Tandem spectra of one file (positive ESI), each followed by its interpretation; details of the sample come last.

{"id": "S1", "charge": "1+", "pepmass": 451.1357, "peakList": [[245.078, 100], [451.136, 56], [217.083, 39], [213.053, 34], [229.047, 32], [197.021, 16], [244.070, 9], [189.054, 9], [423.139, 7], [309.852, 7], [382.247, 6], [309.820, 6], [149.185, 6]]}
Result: Ion C23H24NaO8+, likely [M+Na]+ of C23H24O8; structure open. (p = 0.85). tR 5.9 min.
Peaks:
  189.054 C11H9O3+
  197.021 C10H6NaO3+
  213.053 C11H10NaO3+
  217.083 C11H14NaO3+
  229.047 C11H10NaO4+
  245.078 C12H14NaO4+
  451.136 precursor

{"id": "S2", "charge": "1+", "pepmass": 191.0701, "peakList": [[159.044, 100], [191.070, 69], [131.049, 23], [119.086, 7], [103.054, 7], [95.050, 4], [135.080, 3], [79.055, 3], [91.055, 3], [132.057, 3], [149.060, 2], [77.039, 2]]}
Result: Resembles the [M+H-H2O]+ spectrum of Sinapyl alcohol (COc1cc(C=CCO)cc(OC)c1O, m/z 193.0859); the precursor differs by -H2. That gives C11H11O3+. The scaffold is a hypothesis. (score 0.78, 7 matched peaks). tR 5.9 min.
Peaks:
  77.039 C6H5+
  79.055 C6H7+
  91.055 C7H7+
  95.050 C6H7O+ (loss of C5H4O2)
  103.054 C8H7+ (loss of C3H4O3)
  119.086 C9H11+ (loss of C2O3)
  131.049 C9H7O+ (loss of C2H4O2)
  135.080 C9H11O+ (loss of C2O2)
  149.060 C9H9O2+ (loss of C2H2O)
  159.044 C10H7O2+ (loss of CH4O)
  191.070 precursor

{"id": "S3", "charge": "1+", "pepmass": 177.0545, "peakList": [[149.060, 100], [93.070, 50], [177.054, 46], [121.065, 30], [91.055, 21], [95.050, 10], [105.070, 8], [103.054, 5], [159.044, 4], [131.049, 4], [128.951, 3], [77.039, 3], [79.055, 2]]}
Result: The ion is C10H9O3+. Class: Benzofurans. (p = 1.00). tR 6.0 min.
Peaks:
  91.055 C7H7+ (loss of C3H2O3)
  93.070 C7H9+ (loss of C3O3)
  95.050 C6H7O+ (loss of C4H2O2)
  103.054 C8H7+ (loss of C2H2O3)
  105.070 C8H9+ (loss of C2O3)
  121.065 C8H9O+ (loss of C2O2)
  149.060 C9H9O2+ (loss of CO)
  177.054 precursor

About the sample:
Organism or sample type: Stachytarpheta cayennensis
Instrument: Q Exactive
Extract: methanol-water (4:1)
Method: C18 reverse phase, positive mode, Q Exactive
Latitude and longitude as deposited: 21.59 N, 157.96 W
Material: plant
Title: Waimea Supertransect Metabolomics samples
